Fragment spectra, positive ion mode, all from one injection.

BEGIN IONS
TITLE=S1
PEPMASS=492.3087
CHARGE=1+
492.3145 20 precursor
474.2985 7 C24H45NO6P+ loss of H2O
184.0736 100 C5H15NO4P+
125.0000 9 C2H6O4P+
104.1071 74 C5H14NO+
86.0966 19 C5H12N+
END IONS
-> Fragments are those of a lysophosphatidylcholine. Mass fits LPC 16:2, C24H46NO7P, as [M+H]+. Double-bond position and branching are not determined. Observed at 577 s.

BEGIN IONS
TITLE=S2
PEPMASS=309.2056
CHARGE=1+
295.1901 33 C17H27O4+ loss of CH2
281.2112 26 C17H29O3+ loss of CO
277.1799 57 C17H25O3+ loss of CH4O
253.1435 15 C14H21O4+ loss of C4H8
251.1646 12 C15H23O3+ loss of C3H6O
249.1853 25 C16H25O2+ loss of C2H4O2
231.1747 16 C16H23O+ loss of C2H6O3
221.1176 23 C13H17O3+ loss of C5H12O
203.1799 11 C15H23+
197.0810 9 C10H13O4+
193.1226 42 C12H17O2+
179.1070 18 C11H15O2+
175.1120 15 C12H15O+
165.0550 17 C9H9O3+
163.1119 15 C11H15O+
161.0964 11 C11H13O+
159.1172 8 C12H15+
151.1119 9 C10H15O+
147.1171 13 C11H15+
137.0599 100 C8H9O2+
135.1170 9 C10H15+
133.1013 18 C10H13+
123.1168 8 C9H15+
123.0806 38 C8H11O+
121.1013 24 C9H13+
119.0858 13 C9H11+
115.0392 37 C5H7O3+
113.0599 10 C6H9O2+
111.0805 11 C7H11O+
111.0442 13 C6H7O2+
109.1014 14 C8H13+
109.0650 7 C7H9O+
107.0857 7 C8H11+
95.0856 14 C7H11+
83.0857 10 C6H11+
81.0701 13 C6H9+
END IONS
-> Ion formula C18H29O4+; adduct and structure open. Confidence 1.00. Observed at 602 s.

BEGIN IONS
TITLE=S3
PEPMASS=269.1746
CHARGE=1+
269.1746 15 precursor
237.1488 5 C14H21O3+ loss of CH4O
195.1382 100 C12H19O2+ loss of C3H6O2
193.1589 8 C13H21O+ loss of C2H4O3
191.1433 7 C13H19O+ loss of C2H6O3
175.1483 5 C13H19+ loss of C2H6O4
167.1432 9 C11H19O+
151.1483 12 C11H19+
149.1327 12 C11H17+
139.0755 12 C8H11O2+
137.0962 9 C9H13O+
135.0805 11 C9H11O+
125.0962 5 C8H13O+
109.1013 18 C8H13+
107.0856 4 C8H11+
95.0856 5 C7H11+
END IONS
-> Ion C15H25O4+, likely [M+H]+ of C15H24O4; structure open. Confidence 0.91. Observed at 589 s.

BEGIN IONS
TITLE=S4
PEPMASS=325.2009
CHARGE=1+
325.2013 12 precursor
311.1847 7 C17H27O5+ loss of CH2
293.1747 21 C17H25O4+ loss of CH4O
279.2305 8
279.1956 100 C17H27O3+ loss of CH2O2
275.1640 63 C17H23O3+ loss of CH6O2
261.2211 7
257.1537 20 C17H21O2+ loss of CH8O3
247.1695 31 C16H23O2+ loss of C2H6O3
233.1173 7
229.1590 51 C16H21O+ loss of C2H8O4
223.1329 7 C13H19O3+
219.1019 10
215.1434 10 C15H19O+
201.1640 26 C15H21+
199.1485 7 C15H19+
191.1068 25 C12H15O2+
187.1486 10 C14H19+
175.1119 7 C12H15O+
171.1132 12
165.0912 11 C10H13O2+
163.1121 9 C11H15O+
161.1330 7 C12H17+
159.1173 10 C12H15+
149.0963 48 C10H13O+
145.1014 8 C11H13+
135.1170 7 C10H15+
133.1011 7 C10H13+
123.0806 7 C8H11O+
121.1013 15 C9H13+
111.0442 10 C6H7O2+
109.1014 11 C8H13+
107.0856 14 C8H11+
97.1013 8 C7H13+
95.0856 11 C7H11+
83.0858 8 C6H11+
END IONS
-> Ion formula C18H29O5+; adduct and structure open. Confidence 1.00. Observed at 601 s.

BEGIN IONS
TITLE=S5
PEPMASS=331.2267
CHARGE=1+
331.2257 71 precursor
313.2149 34
313.1777 19
299.1997 50
281.1895 45 C20H25O+ loss of CH6O2
263.1798 30 C20H23+ loss of CH8O3
253.1956 19 C19H25+ loss of C2H6O3
197.1326 20 C15H17+
187.1483 100 C14H19+
185.1328 28 C14H17+
183.1172 28 C14H15+
171.1172 32 C13H15+
169.1014 28 C13H13+
159.1169 29 C12H15+
157.1013 25 C12H13+
147.1170 19 C11H15+
145.1014 46 C11H13+
143.0858 31 C11H11+
133.1012 28 C10H13+
131.0856 51 C10H11+
129.0698 39 C10H9+
129.0549 61 C6H9O3+
123.0806 31 C8H11O+
121.1013 23 C9H13+
119.0858 32 C9H11+
117.0700 49 C9H9+
109.1013 22 C8H13+
107.0856 35 C8H11+
105.0700 34 C8H9+
101.0598 80 C5H9O2+
97.0648 21 C6H9O+
95.0857 31 C7H11+
93.0700 36 C7H9+
91.0543 40 C7H7+
81.0701 32 C6H9+
79.0545 27 C6H7+
END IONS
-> Ion formula C21H31O3+; adduct and structure open. Confidence 1.00. Observed at 591 s.

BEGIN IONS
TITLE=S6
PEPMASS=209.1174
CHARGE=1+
209.1174 100 precursor
193.0860 5 C11H13O3+ loss of CH4
191.1426 6
191.1070 25 C12H15O2+ loss of H2O
181.1225 24 C11H17O2+ loss of CO
163.1486 7
163.1119 16 C11H15O+ loss of CH2O2
153.0549 24 C8H9O3+ loss of C4H8
149.1329 6
149.0964 11 C10H13O+ loss of C2H4O2
145.1012 5 C11H13+ loss of CH2O2 + H2O
135.9703 6
135.1171 14 C10H15+ loss of C2H2O3
135.0808 7 C9H11O+ loss of C3H6O2
135.0441 6 C8H7O2+ loss of C4H10O
133.1012 5 C10H13+ loss of C2H4O3
131.0859 5 C10H11+ loss of C2H6O3
125.0599 14 C7H9O2+ loss of C5H8O
121.1013 15 C9H13+ loss of C3H4O3
119.0854 4 C9H11+ loss of C3H6O3
117.9598 10
111.0443 23 C6H7O2+ loss of C6H10O
109.1012 5 C8H13+
109.0647 4 C7H9O+
109.0287 6 C6H5O2+
107.0857 14 C8H11+
107.0490 6 C7H7O+
105.0699 4 C8H9+
97.0649 9 C6H9O+
95.0858 8 C7H11+
93.0701 11 C7H9+
91.0543 4 C7H7+
83.0494 13 C5H7O+
81.0700 5 C6H9+
81.0338 4 C5H5O+
79.0545 4 C6H7+
END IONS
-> Ion formula C12H17O3+; adduct and structure open. Confidence 1.00. Observed at 607 s.

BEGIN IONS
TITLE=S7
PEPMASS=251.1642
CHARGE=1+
251.1637 8 precursor
219.1384 100 C14H19O2+ loss of CH4O
191.1433 10 C13H19O+ loss of C2H4O2
173.1327 50 C13H17+ loss of C2H6O3
145.1013 12 C11H13+
131.0857 8 C10H11+
123.0805 6 C8H11O+
END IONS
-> Ion C15H23O3+, likely [M+H]+ of C15H22O3; structure open. Confidence 0.96. Observed at 575 s.
Chance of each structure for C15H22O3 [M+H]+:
0.06 C=C1C2CCC(C)(C)C1CCC(=O)C2C(=O)OC
0.04 3-(2-adamantyl)-2-(methoxymethyl)prop-2-enoic acid, COCC(=CC1C2CC3CC(C2)CC1C3)C(=O)O
0.90 none of these

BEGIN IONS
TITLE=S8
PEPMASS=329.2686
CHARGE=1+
311.2580 54 C19H35O3+ loss of H2O
311.2004 16
279.2312 16
237.2218 52 C16H29O+ loss of C3H8O3
234.0402 15
228.1250 18
219.2112 87 C16H27+
210.1129 15
209.1538 45
209.0811 20
201.1278 33
181.0860 23
167.1071 20 C10H15O2+
163.0757 89
153.0912 36 C9H13O2+
149.1324 32 C11H17+
137.1331 20 C10H17+
135.1170 83 C10H15+
135.0806 68 C9H11O+
125.0961 16 C8H13O+
123.1168 37 C9H15+
121.1013 100 C9H13+
119.0856 20 C9H11+
117.0700 15 C9H9+
111.0804 17 C7H11O+
109.1014 56 C8H13+
107.0857 89 C8H11+
105.0704 18 C8H9+
98.9843 27
97.1012 38 C7H13+
97.0651 21 C6H9O+
95.0857 78 C7H11+
93.0700 40 C7H9+
83.0858 46 C6H11+
81.0701 72 C6H9+
79.0546 22 C6H7+
END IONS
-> Ion formula C19H37O4+; adduct and structure open. Class: Glycerolipids. Confidence 1.00. Observed at 614 s.

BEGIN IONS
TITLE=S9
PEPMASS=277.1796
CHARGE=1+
277.1813 98 precursor
235.1696 100 C15H23O2+ loss of C2H2O
179.1070 12 C11H15O2+ loss of C6H10O
END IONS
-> Ion formula C17H25O3+; adduct and structure open. Confidence 1.00. Observed at 627 s.

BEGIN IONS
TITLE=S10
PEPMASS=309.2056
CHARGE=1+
309.2058 9 precursor
281.2108 55 C17H29O3+ loss of CO
277.1795 12 C17H25O3+ loss of CH4O
253.1434 27 C14H21O4+ loss of C4H8
249.1849 23 C16H25O2+ loss of C2H4O2
239.1279 14 C13H19O4+ loss of C5H10
225.1487 13 C13H21O3+ loss of C5H8O
221.1899 7 C15H25O+ loss of C3H4O3
221.1175 53 C13H17O3+ loss of C5H12O
211.1330 6 C12H19O3+ loss of C6H10O
207.1382 7 C13H19O2+
203.1067 7
197.0809 18 C10H13O4+
193.1224 94 C12H17O2+
183.0653 5 C9H11O4+
179.1068 31 C11H15O2+
177.1275 7 C12H17O+
175.1119 24 C12H15O+
165.1275 5 C11H17O+
165.0548 43 C9H9O3+
161.0962 9 C11H13O+
153.0547 16 C8H9O3+
151.1119 15 C10H15O+
147.1169 15 C11H15+
137.0960 8 C9H13O+
137.0598 39 C8H9O2+
133.1012 31 C10H13+
123.0804 12 C8H11O+
123.0441 12 C7H7O2+
121.1012 7 C9H13+
119.0856 12 C9H11+
115.0390 100 C5H7O3+
95.0855 5 C7H11+
87.0441 10 C4H7O2+
85.0285 8 C4H5O2+
83.0857 14 C6H11+
END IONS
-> Ion formula C18H29O4+; adduct and structure open. Confidence 1.00. Observed at 591 s.

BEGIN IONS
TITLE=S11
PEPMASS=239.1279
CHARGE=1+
239.1269 20 precursor
221.1176 100 C13H17O3+ loss of H2O
207.1382 40
193.1225 94 C12H17O2+ loss of CH2O2
179.1433 6
165.1276 14 C11H17O+ loss of C2H2O3
165.0548 14 C9H9O3+ loss of C4H10O
161.1326 8 C12H17+ loss of CH2O4
151.1120 6 C10H15O+ loss of C3H4O3
147.1170 6 C11H15+ loss of C2H4O4
137.0598 17 C8H9O2+
133.1013 6 C10H13+
123.1169 5 C9H15+
123.0805 7 C8H11O+
121.1011 4 C9H13+
119.0857 4 C9H11+
109.1013 5 C8H13+
107.0856 4 C8H11+
105.0336 10 C7H5O+
95.0857 8 C7H11+
83.0867 5
END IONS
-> Ion formula C13H19O4+; adduct and structure open. Confidence 1.00. Observed at 596 s.

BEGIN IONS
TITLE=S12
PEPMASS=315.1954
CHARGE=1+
315.1944 100 precursor
297.1852 67 C20H25O2+ loss of H2O
287.1999 22
279.1750 22 C20H23O+ loss of 2 H2O
269.1898 41
251.1796 69 C19H23+ loss of CH2O2 + H2O
209.1331 34 C16H17+
195.1171 26 C15H15+
193.0863 19
187.1485 38
185.1328 35 C14H17+
183.1170 27 C14H15+
181.1010 32 C14H13+
173.1329 20 C13H17+
171.1171 72 C13H15+
169.1013 24 C13H13+
159.1171 33 C12H15+
157.1015 27 C12H13+
155.0705 31
145.1013 35 C11H13+
143.0856 33 C11H11+
137.0598 20
135.1168 22 C10H15+
133.1013 33 C10H13+
131.0857 45 C10H11+
129.0701 41 C10H9+
121.1014 20 C9H13+
119.0858 33 C9H11+
117.0700 45 C9H9+
107.0857 28 C8H11+
105.0700 35 C8H9+
95.0857 40 C7H11+
93.0700 39 C7H9+
91.0544 34 C7H7+
81.0701 43 C6H9+
79.0545 28 C6H7+
END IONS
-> Level 3: related to the [M+H-H2O]+ ion of Gitoxigenin, CC12CCC(O)CC1CCC1C2CCC2(C)C(C3=CC(=O)OC3)C(O)CC12O, with -C3H6O (-58.0419 Da). 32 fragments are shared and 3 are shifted. That gives C20H27O3+. Treat the relationship as a lead only. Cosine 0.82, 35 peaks. Observed at 632 s.

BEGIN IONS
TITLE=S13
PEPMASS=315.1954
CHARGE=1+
315.1940 100 precursor
297.1842 82 C20H25O2+ loss of H2O
279.1743 24 C20H23O+ loss of 2 H2O
269.1898 27
251.1796 77 C19H23+ loss of CH2O2 + H2O
209.1329 38 C16H17+
195.1174 32 C15H15+
193.0856 21
187.1482 30
185.1328 26 C14H17+
183.1171 31 C14H15+
181.1010 40 C14H13+
171.1170 86 C13H15+
169.1013 23 C13H13+
167.0854 22 C13H11+
161.1327 23 C12H17+
159.1172 31 C12H15+
157.1014 30 C12H13+
155.0701 44
145.1014 28 C11H13+
143.0858 40 C11H11+
137.0599 24
133.1014 31 C10H13+
131.0857 42 C10H11+
129.0700 53 C10H9+
121.1013 21 C9H13+
119.0857 29 C9H11+
117.0699 43 C9H9+
109.0649 32
107.0857 19 C8H11+
105.0699 31 C8H9+
95.0856 50 C7H11+
93.0700 50 C7H9+
91.0543 32 C7H7+
81.0701 43 C6H9+
79.0545 31 C6H7+
END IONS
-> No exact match. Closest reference: Gitoxigenin, CC12CCC(O)CC1CCC1C2CCC2(C)C(C3=CC(=O)OC3)C(O)CC12O ([M+H-H2O]+ 373.2373), shifted by -58.0419 (-C3H6O). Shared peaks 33, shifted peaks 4. Ion formula C20H27O3+. Treat the relationship as a lead only. Observed at 588 s.

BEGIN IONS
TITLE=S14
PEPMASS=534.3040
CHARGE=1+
534.3034 100 precursor
474.2838 23 C25H41NNaO6+ loss of C2H4O2
422.1795 5 C19H29NNaO8+
414.2628 6 C23H37NNaO4+
362.1581 18 C17H25NNaO6+
302.1360 8 C15H21NNaO4+
280.1537 2 C15H22NO4+
244.1331 1 C15H18NO2+
235.1325 1 C14H19O3+
234.1494 2 C14H20NO2+
216.1390 2 C14H18NO+
207.1382 1 C13H19O2+
89.0600 1
END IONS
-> Ion C27H45NNaO8+, likely [M+Na]+ of C27H45NO8; structure open. Class: Carboxylic acids and derivatives. Confidence 0.99. Observed at 624 s.

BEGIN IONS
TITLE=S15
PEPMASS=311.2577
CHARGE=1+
311.2575 100 precursor
265.1580 5
237.2216 19 C16H29O+ loss of C3H6O2
237.1119 4
219.2114 14 C16H27+ loss of C3H8O3
209.1169 6
177.1638 3 C13H21+
167.1432 2 C11H19O+
163.1485 7 C12H19+
153.1274 2 C10H17O+
151.1484 3 C11H19+
149.1327 14 C11H17+
139.1118 5 C9H15O+
137.1328 8 C10H17+
137.0963 2 C9H13O+
135.1169 25 C10H15+
125.0961 6 C8H13O+
123.1170 15 C9H15+
123.0804 2 C8H11O+
121.1013 32 C9H13+
119.0853 2 C9H11+
111.1170 8 C8H15+
111.0807 7 C7H11O+
109.1013 22 C8H13+
107.0857 16 C8H11+
99.0807 3 C6H11O+
97.1013 26 C7H13+
97.0649 8 C6H9O+
95.0856 37 C7H11+
93.0700 16 C7H9+
91.0542 2 C7H7+
85.1013 4 C6H13+
85.0650 3 C5H9O+
83.0857 37 C6H11+
81.0701 39 C6H9+
79.0545 10 C6H7+
END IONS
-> Ion formula C19H35O3+; adduct and structure open. Class: Glycerolipids. Confidence 1.00. Observed at 612 s.

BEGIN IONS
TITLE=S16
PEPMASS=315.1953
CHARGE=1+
315.1951 71 precursor
297.1844 88 C20H25O2+ loss of H2O
279.1740 29 C20H23O+ loss of 2 H2O
261.1638 19 C20H21+ loss of 3 H2O
251.1794 99 C19H23+ loss of CH2O2 + H2O
223.1484 17
209.1327 38 C16H17+
195.1169 34 C15H15+
193.0860 19
187.1482 35
185.1326 31 C14H17+
183.1169 34 C14H15+
181.1010 42 C14H13+
171.1169 100 C13H15+
169.1012 26 C13H13+
167.0857 24 C13H11+
161.1326 23 C12H17+
159.1170 29 C12H15+
157.1013 28 C12H13+
155.0855 20 C12H11+
155.0704 45
145.1012 27 C11H13+
143.0856 44 C11H11+
137.0597 26
133.1012 35 C10H13+
131.0856 40 C10H11+
129.0699 59 C10H9+
119.0856 27 C9H11+
117.0699 41 C9H9+
109.0648 28
105.0699 30 C8H9+
95.0856 46 C7H11+
93.0700 47 C7H9+
91.0543 37 C7H7+
81.0700 42 C6H9+
79.0544 29 C6H7+
END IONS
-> Level 3: related to the [M+H-H2O]+ ion of Gitoxigenin, CC12CCC(O)CC1CCC1C2CCC2(C)C(C3=CC(=O)OC3)C(O)CC12O, with -C3H6O (-58.0419 Da). 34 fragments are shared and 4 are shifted. Ion formula C20H27O3+. The scaffold is a hypothesis. Observed at 582 s.

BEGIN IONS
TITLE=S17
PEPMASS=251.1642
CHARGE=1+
251.1642 100 precursor
233.1539 12 C15H21O2+ loss of H2O
219.1384 15 C14H19O2+ loss of CH4O
209.1336 13
209.1174 43 C12H17O3+ loss of C3H6
195.1174 11
195.1018 77 C11H15O3+ loss of C4H8
191.1436 13 C13H19O+ loss of C2H4O2
187.1484 8 C14H19+ loss of CH2O2 + H2O
183.1172 12 C14H15+ loss of CH8O3
181.1016 16 C14H13+ loss of CH10O3
177.1278 10 C12H17O+ loss of C3H6O2
177.0911 6 C11H13O2+ loss of C4H10O
173.1326 14 C13H17+ loss of C2H6O3
169.1013 7 C13H13+ loss of C2H10O3
159.1172 12 C12H15+ loss of C3H8O3
155.0854 7 C12H11+ loss of C3H12O3
149.1323 7 C11H17+
147.1171 11 C11H15+
145.1010 7 C11H13+
141.0699 6
139.0391 13 C7H7O3+
135.1165 9 C10H15+
133.1017 11 C10H13+
131.0856 7 C10H11+
123.1170 12 C9H15+
123.0805 22 C8H11O+
121.1013 20 C9H13+
119.0857 10 C9H11+
111.0805 6 C7H11O+
109.1014 15 C8H13+
109.0648 6 C7H9O+
107.0856 14 C8H11+
95.0856 13 C7H11+
93.0702 9 C7H9+
81.0701 11 C6H9+
END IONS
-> Ion C15H23O3+, likely [M+H]+ of C15H22O3; structure open. Confidence 0.92. Observed at 585 s.

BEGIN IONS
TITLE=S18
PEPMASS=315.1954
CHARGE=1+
315.1947 89 precursor
297.1843 69 C20H25O2+ loss of H2O
279.1741 20 C20H23O+ loss of 2 H2O
269.1898 19
251.1796 63 C19H23+ loss of CH2O2 + H2O
209.1327 27 C16H17+
195.1170 28 C15H15+
193.0860 22
187.1483 25
185.1326 21 C14H17+
183.1170 19 C14H15+
182.1180 23
181.1011 28 C14H13+
171.1170 63 C13H15+
169.1013 18 C13H13+
161.1326 18 C12H17+
159.1171 22 C12H15+
157.1014 20 C12H13+
155.0703 40
149.0599 100
145.1013 21 C11H13+
143.0857 26 C11H11+
137.0599 19
133.1012 26 C10H13+
131.0857 28 C10H11+
129.0699 37 C10H9+
119.0856 21 C9H11+
117.0699 33 C9H9+
109.0649 25
105.0700 21 C8H9+
105.0336 27
95.0856 37 C7H11+
93.0700 37 C7H9+
91.0543 25 C7H7+
81.0701 30 C6H9+
79.0545 18 C6H7+
END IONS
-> Level 3: related to the [M+H-H2O]+ ion of Gitoxigenin, CC12CCC(O)CC1CCC1C2CCC2(C)C(C3=CC(=O)OC3)C(O)CC12O, with -C3H6O (-58.0419 Da). 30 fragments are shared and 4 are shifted. That gives C20H27O3+. The scaffold is a hypothesis. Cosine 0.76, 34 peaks. Observed at 594 s.

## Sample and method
Organism or sample type: Pseudo-nitzschia multiseries
MS platform: Q-Exactive
Sample: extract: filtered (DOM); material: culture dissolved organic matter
Project: Pseudonitzschia Metabolomes
Repository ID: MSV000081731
